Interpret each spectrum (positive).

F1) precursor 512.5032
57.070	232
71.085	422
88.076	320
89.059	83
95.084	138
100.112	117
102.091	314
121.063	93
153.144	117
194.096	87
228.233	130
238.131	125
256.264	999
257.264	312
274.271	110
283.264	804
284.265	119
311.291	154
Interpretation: The ion is C32H66NO3+. (p = 0.99). Observed at 7.2 min.
Peak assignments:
256.264 C16H34NO+
228.233 C14H30NO+
102.091 C5H12NO+
100.112 C6H14N+
88.076 C4H10NO+
71.085 C5H11+
57.070 C4H9+

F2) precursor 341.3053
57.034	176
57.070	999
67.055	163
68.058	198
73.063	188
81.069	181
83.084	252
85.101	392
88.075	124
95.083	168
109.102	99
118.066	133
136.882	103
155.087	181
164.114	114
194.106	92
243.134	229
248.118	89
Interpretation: The ion is C21H41O3+. (p = 0.97). Observed at 7.5 min.
Peak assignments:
109.102 C8H13+
85.101 C6H13+
83.084 C6H11+
81.069 C6H9+
67.055 C5H7+
57.070 C4H9+
57.034 C3H5O+

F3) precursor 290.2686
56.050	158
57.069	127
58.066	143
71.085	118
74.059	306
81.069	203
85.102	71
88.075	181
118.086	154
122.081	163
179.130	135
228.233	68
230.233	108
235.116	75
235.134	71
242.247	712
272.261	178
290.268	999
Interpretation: The ion is C16H36NO3+. (p = 0.99). Observed at 6.7 min.
Structure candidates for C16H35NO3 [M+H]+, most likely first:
31% N,N-bis(2-hydroxyethyl)dodecan-1-amine oxide, CCCCCCCCCCCC[N+]([O-])(CCO)CCO
69% something else
Peak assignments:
290.268 C16H36NO3+ precursor
242.247 C15H32NO+ (CH4O2 lost)
228.233 C14H30NO+ (C2H6O2 lost)
122.081 C4H12NO3+
118.086 C5H12NO2+
88.075 C4H10NO+
85.102 C6H13+
74.059 C3H8NO+
71.085 C5H11+
58.066 C3H8N+
57.069 C4H9+
56.050 C3H6N+

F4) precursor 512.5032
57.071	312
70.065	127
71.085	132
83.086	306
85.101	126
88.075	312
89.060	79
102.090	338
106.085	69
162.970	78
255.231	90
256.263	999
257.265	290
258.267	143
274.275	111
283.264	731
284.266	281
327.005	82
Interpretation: The ion is C32H66NO3+. Class: Fatty Acyls. (p = 0.95). Observed at 7.1 min.
Peak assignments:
283.264 C18H35O2+
274.275 C16H36NO2+
256.263 C16H34NO+
255.231 C16H31O2+
88.075 C4H10NO+
85.101 C6H13+
83.086 C6H11+
71.085 C5H11+
70.065 C4H8N+

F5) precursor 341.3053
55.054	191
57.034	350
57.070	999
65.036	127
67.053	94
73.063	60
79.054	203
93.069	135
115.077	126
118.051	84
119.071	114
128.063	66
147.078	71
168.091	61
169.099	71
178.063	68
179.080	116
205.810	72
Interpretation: The ion is C21H41O3+. (p = 0.97). Observed at 7.7 min.
Peak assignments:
93.069 C7H9+
79.054 C6H7+
67.053 C5H7+
57.070 C4H9+
57.034 C3H5O+
55.054 C4H7+

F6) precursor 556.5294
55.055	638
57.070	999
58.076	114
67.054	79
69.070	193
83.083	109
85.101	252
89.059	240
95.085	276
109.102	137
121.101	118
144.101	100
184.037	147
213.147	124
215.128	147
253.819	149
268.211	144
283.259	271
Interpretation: The ion is C34H70NO4+. (p = 0.93). Observed at 8.2 min.
Structure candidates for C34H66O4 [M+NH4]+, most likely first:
38% 2-hexadecanoyloxyethyl hexadecanoate, CCCCCCCCCCCCCCCC(=O)OCCOC(=O)CCCCCCCCCCCCCCC
6% heptadecanoyl heptadecaneperoxoate, CCCCCCCCCCCCCCCCC(=O)OOC(=O)CCCCCCCCCCCCCCCC
4% hexadecanoyl 5-hydroxyoctadecanoate, CCCCCCCCCCCCCCCC(=O)OC(=O)CCCC(O)CCCCCCCCCCCCC
52% something else
Peak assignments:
215.128 C11H19O4+
121.101 C9H13+
109.102 C8H13+
95.085 C7H11+
85.101 C6H13+
69.070 C5H9+
67.054 C5H7+
57.070 C4H9+
55.055 C4H7+

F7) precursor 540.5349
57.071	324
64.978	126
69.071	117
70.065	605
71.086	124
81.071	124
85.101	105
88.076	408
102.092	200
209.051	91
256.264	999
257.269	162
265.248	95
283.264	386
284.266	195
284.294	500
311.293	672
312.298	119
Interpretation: The ion is C34H70NO3+. (p = 0.99). Observed at 7.8 min.
Peak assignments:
284.294 C18H38NO+
283.264 C18H35O2+
256.264 C16H34NO+
102.092 C5H12NO+
88.076 C4H10NO+
85.101 C6H13+
71.086 C5H11+
70.065 C4H8N+
69.071 C5H9+
57.071 C4H9+

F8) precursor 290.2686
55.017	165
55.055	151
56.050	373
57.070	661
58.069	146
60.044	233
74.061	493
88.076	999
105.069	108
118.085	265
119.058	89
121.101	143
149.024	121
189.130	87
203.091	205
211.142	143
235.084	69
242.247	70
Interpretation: The ion is C16H36NO3+. (p = 1.00). Observed at 7.9 min.
Peak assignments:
242.247 C15H32NO+ (CH4O2 lost)
121.101 C9H13+
118.085 C5H12NO2+
88.076 C4H10NO+
74.061 C3H8NO+
60.044 C2H6NO+
57.070 C4H9+
56.050 C3H6N+
55.017 C3H3O+

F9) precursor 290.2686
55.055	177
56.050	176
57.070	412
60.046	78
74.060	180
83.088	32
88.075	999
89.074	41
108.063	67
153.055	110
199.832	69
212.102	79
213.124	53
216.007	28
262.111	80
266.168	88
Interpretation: The ion is C16H36NO3+. (p = 1.00). Observed at 7.0 min.
Peak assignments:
88.075 C4H10NO+
74.060 C3H8NO+
57.070 C4H9+
56.050 C3H6N+
55.055 C4H7+

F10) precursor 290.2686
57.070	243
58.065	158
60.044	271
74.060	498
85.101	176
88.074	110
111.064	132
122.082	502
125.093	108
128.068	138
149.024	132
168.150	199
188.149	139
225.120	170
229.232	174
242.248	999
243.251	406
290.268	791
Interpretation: The ion is C16H36NO3+. (p = 0.91). Observed at 7.6 min.
Peak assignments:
290.268 C16H36NO3+ precursor
242.248 C15H32NO+ (CH4O2 lost)
122.082 C4H12NO3+
85.101 C6H13+
74.060 C3H8NO+
60.044 C2H6NO+
58.065 C3H8N+
57.070 C4H9+

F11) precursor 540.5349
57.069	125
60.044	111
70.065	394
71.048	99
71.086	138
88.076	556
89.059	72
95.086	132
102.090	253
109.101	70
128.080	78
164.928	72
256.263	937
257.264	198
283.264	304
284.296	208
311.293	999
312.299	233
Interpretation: The ion is C34H70NO3+. (p = 0.95). Observed at 7.8 min.
Peak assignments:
311.293 C20H39O2+
283.264 C18H35O2+
256.263 C16H34NO+
109.101 C8H13+
95.086 C7H11+
88.076 C4H10NO+
71.048 C4H7O+
70.065 C4H8N+
60.044 C2H6NO+
57.069 C4H9+

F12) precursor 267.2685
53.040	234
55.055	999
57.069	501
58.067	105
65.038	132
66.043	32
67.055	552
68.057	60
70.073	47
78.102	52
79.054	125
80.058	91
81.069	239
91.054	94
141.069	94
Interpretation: The ion is C18H35O+. (p = 1.00). Observed at 7.7 min.
Peak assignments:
81.069 C6H9+
79.054 C6H7+
67.055 C5H7+
65.038 C5H5+
57.069 C4H9+
55.055 C4H7+

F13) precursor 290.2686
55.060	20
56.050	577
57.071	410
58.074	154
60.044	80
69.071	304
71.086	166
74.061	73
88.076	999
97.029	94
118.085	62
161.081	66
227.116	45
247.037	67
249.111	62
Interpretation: The ion is C16H36NO3+. (p = 1.00). Observed at 7.0 min.
Peak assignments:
118.085 C5H12NO2+
88.076 C4H10NO+
74.061 C3H8NO+
71.086 C5H11+
69.071 C5H9+
60.044 C2H6NO+
56.050 C3H6N+

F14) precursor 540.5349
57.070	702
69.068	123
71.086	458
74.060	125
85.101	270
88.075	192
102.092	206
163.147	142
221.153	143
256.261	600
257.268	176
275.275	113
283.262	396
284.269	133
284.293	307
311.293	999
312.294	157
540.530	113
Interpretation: The ion is C34H70NO3+. (p = 0.95). Observed at 7.8 min.
Peak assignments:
540.530 C34H70NO3+ precursor
311.293 C20H39O2+
283.262 C18H35O2+
163.147 C12H19+
102.092 C5H12NO+
88.075 C4H10NO+
85.101 C6H13+
74.060 C3H8NO+
71.086 C5H11+
57.070 C4H9+

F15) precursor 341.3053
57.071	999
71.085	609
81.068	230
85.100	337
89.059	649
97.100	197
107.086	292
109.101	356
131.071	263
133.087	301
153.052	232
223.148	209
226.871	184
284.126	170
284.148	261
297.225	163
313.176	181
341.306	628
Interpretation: The ion is C21H41O3+. (p = 0.98). Observed at 7.5 min.
Peak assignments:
341.306 C21H41O3+ precursor
131.071 C6H11O3+
109.101 C8H13+
107.086 C8H11+
97.100 C7H13+
85.100 C6H13+
71.085 C5H11+
57.071 C4H9+

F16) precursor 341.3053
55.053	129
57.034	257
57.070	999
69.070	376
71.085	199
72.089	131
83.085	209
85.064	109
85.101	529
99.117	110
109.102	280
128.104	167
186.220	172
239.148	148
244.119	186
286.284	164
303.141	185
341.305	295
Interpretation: The ion is C21H41O3+. (p = 0.99). Observed at 7.5 min.
Peak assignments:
341.305 C21H41O3+ precursor
109.102 C8H13+
99.117 C7H15+
85.101 C6H13+
85.064 C5H9O+
83.085 C6H11+
71.085 C5H11+
69.070 C5H9+
57.070 C4H9+
57.034 C3H5O+
55.053 C4H7+

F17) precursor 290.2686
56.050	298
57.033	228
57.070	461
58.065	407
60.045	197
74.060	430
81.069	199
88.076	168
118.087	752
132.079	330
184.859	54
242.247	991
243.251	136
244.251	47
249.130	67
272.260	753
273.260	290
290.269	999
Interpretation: The ion is C16H36NO3+. (p = 0.95). Observed at 7.3 min.
Peak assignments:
290.269 C16H36NO3+ precursor
242.247 C15H32NO+ (CH4O2 lost)
118.087 C5H12NO2+
88.076 C4H10NO+
81.069 C6H9+
74.060 C3H8NO+
58.065 C3H8N+
57.070 C4H9+
57.033 C3H5O+
56.050 C3H6N+

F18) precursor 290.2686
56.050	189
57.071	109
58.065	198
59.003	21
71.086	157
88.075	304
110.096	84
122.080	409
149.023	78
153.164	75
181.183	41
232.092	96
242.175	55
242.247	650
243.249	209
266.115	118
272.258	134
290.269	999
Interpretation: C16H36NO3+; most likely C16H35NO3 as [M+H]+. No structure assigned. (p = 0.80). Observed at 7.1 min.
Peak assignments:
290.269 C16H36NO3+ precursor
272.258 C16H34NO2+ (H2O lost)
242.247 C15H32NO+ (CH4O2 lost)
153.164 C11H21+
122.080 C4H12NO3+
110.096 C7H12N+
88.075 C4H10NO+
71.086 C5H11+
58.065 C3H8N+
56.050 C3H6N+

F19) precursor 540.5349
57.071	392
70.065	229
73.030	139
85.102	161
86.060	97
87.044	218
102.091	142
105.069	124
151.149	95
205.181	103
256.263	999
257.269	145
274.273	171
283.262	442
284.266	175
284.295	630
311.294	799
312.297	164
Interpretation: The ion is C34H70NO3+. (p = 0.99). Observed at 7.9 min.
Peak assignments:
311.294 C20H39O2+
284.295 C18H38NO+
283.262 C18H35O2+
274.273 C16H36NO2+
256.263 C16H34NO+
105.069 C8H9+
102.091 C5H12NO+
87.044 C4H7O2+
86.060 C4H8NO+
85.102 C6H13+
70.065 C4H8N+

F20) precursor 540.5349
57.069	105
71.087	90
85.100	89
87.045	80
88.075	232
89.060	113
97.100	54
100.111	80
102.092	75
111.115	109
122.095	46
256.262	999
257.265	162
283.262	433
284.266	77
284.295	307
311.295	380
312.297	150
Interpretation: The ion is C34H70NO3+. (p = 0.99). Observed at 7.8 min.
Peak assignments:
284.295 C18H38NO+
283.262 C18H35O2+
256.262 C16H34NO+
102.092 C5H12NO+
100.111 C6H14N+
88.075 C4H10NO+
87.045 C4H7O2+
85.100 C6H13+
57.069 C4H9+

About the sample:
Organism: Tunicata
Mass spectrometer: 6545 Q-TOF LC/MS
Preparation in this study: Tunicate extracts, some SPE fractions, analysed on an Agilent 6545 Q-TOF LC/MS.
Material: tunicate
Method: Agilent 6545 Q-TOF LC/MS
Study: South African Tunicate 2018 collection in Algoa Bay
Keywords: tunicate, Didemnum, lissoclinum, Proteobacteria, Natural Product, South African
